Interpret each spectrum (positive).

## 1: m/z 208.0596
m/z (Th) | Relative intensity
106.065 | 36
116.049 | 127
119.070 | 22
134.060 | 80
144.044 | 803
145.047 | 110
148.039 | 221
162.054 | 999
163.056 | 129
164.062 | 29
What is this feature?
Likely formula C10H9NO4 ([M+H]+, ion C10H10NO4+). Likely class: Indoles and derivatives. RT 0.9 min.
Possible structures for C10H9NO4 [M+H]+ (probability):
  14% 2-(7-hydroxy-2-oxo-1,3-dihydroindol-3-yl)acetic acid, O=C(O)CC1C(=O)Nc2c(O)cccc21
  5% 2-(6-hydroxy-2-oxo-1,3-dihydroindol-3-yl)acetic acid, O=C(O)CC1C(=O)Nc2cc(O)ccc21
  3% 2-(5-hydroxy-2-oxo-1,3-dihydroindol-3-yl)acetic acid, O=C(O)CC1C(=O)Nc2ccc(O)cc21 (in silico)
  78% none of these
Peak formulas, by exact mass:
  116.049 C8H6N+
  134.060 C8H8NO+
  144.044 C9H6NO+
  148.039 C8H6NO2+
  162.054 C9H8NO2+

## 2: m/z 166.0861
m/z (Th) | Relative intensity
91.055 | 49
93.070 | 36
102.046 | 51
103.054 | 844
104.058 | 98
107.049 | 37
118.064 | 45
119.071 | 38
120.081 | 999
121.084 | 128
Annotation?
Neutral formula C9H11NO2 ([M+H]+); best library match Phenylalanine, SMILES NC(Cc1ccccc1)C(=O)O. RT 0.5 min.
Peak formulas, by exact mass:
  91.055 C7H7+ benzyl/tropylium
  93.070 C7H9+ from *Cc1ccccc1
  103.054 C8H7+
  107.049 C7H7O+
  118.064 C8H8N+
  120.081 C8H10N+ phenylalanine immonium

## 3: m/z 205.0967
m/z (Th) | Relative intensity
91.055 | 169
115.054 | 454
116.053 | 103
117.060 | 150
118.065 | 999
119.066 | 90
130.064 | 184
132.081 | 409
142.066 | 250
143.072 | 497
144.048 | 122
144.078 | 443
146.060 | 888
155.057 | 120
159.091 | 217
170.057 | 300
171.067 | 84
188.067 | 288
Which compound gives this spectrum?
Level 3: C11H12N2O2 | [M+H]+ | Tryptophan or isomer | NC(Cc1c[nH]c2ccccc12)C(=O)O. RT 1.3 min.
Peak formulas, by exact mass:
  91.055 C7H7+
  115.054 C9H7+
  118.065 C8H8N+
  130.064 C9H8N+
  132.081 C9H10N+
  142.066 C10H8N+
  146.060 C9H8NO+
  159.091 C10H11N2+

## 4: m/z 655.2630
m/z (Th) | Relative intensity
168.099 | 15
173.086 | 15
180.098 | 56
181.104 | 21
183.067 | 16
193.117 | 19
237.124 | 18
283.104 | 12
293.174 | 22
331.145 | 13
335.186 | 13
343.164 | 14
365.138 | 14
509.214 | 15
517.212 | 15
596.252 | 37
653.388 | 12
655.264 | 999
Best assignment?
Formula only (level 4): C35H37F3N2O7, [M+H]+. RT 6.9 min.
Peak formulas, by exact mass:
  168.099 C7H13F3N+
  180.098 C8H13F3N+
  655.264 C35H38F3N2O7+ (precursor)

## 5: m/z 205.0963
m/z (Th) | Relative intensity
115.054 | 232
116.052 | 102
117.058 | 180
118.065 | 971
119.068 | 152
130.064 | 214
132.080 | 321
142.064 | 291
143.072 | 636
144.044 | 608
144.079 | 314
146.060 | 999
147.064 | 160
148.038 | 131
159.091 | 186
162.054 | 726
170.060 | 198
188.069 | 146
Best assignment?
Formula C11H12N2O2, ion [M+H]+. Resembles Tryptophan (NC(Cc1c[nH]c2ccccc12)C(=O)O) but not peak for peak; possibly an isomer. RT 0.9 min.
Peak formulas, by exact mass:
  115.054 C9H7+
  118.065 C8H8N+
  130.064 C9H8N+
  132.080 C9H10N+
  142.064 C10H8N+
  146.060 C9H8NO+
  159.091 C10H11N2+
  170.060 C11H8NO+
  188.069 C11H10NO2+

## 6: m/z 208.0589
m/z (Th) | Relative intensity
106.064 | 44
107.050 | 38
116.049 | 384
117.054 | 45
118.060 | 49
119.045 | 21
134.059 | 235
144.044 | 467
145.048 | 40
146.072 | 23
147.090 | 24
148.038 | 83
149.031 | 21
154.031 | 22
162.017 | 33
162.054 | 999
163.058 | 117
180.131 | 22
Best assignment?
Likely formula C10H9NO4 ([M+H]+, ion C10H10NO4+). Likely class: Indoles and derivatives. RT 1.9 min.
Possible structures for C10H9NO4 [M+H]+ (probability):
  14% 2-(7-hydroxy-2-oxo-1,3-dihydroindol-3-yl)acetic acid, O=C(O)CC1C(=O)Nc2c(O)cccc21
  5% 2-(6-hydroxy-2-oxo-1,3-dihydroindol-3-yl)acetic acid, O=C(O)CC1C(=O)Nc2cc(O)ccc21
  3% 2-(5-hydroxy-2-oxo-1,3-dihydroindol-3-yl)acetic acid, O=C(O)CC1C(=O)Nc2ccc(O)cc21 (in silico)
  78% none of these
Peak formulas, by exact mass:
  106.064 C7H8N+
  116.049 C8H6N+
  134.059 C8H8NO+
  144.044 C9H6NO+
  148.038 C8H6NO2+
  162.054 C9H8NO2+

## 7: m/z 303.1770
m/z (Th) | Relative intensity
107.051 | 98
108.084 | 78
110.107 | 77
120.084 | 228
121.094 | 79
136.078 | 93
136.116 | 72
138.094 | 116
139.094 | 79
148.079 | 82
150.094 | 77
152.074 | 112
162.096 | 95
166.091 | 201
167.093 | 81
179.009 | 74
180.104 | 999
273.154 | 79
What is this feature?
Unassigned. RT 5.1 min.

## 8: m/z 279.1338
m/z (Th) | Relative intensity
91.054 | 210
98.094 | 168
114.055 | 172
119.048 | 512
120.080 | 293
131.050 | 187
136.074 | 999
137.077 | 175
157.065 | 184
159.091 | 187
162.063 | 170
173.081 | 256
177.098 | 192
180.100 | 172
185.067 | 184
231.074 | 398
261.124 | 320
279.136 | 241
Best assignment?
Ion formula probably C14H19N2O4+. RT 0.8 min.
Peak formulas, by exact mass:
  91.054 C7H7+
  114.055 C5H8NO2+
  119.048 C8H7O+
  120.080 C8H10N+
  131.050 C9H7O+
  136.074 C8H10NO+
  157.065 C11H9O+
  159.091 C10H11N2+
  173.081 C8H13O4+
  180.100 C10H14NO2+
  231.074 C12H11N2O3+
  261.124 C14H17N2O3+
  279.136 C14H19N2O4+ (precursor)

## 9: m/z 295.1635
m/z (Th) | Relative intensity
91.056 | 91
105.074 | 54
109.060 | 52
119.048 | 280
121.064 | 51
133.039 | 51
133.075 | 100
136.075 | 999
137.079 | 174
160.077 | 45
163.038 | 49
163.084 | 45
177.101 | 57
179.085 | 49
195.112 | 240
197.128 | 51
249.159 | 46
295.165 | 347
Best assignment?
C15H22N2O4, [M+H]+: H-Tyr-Ile-OH or an isomer (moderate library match). CCC(C)C(NC(=O)C(N)Cc1ccc(O)cc1)C(=O)O. (Carboxylic acids and derivatives). RT 2.3 min.
Peak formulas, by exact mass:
  119.048 C8H7O+
  121.064 C8H9O+
  133.075 C8H9N2+
  136.075 C8H10NO+
  177.101 C10H13N2O+
  195.112 C10H15N2O2+
  197.128 C10H17N2O2+
  295.165 C15H23N2O4+ (precursor)

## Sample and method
Species: Homo sapiens
Acquired on: maXis
Study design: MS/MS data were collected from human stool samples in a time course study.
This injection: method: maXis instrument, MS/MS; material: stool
Data set: Human Stool Study from Human Stool
Keywords: Human, Time Course, Stool
Accession: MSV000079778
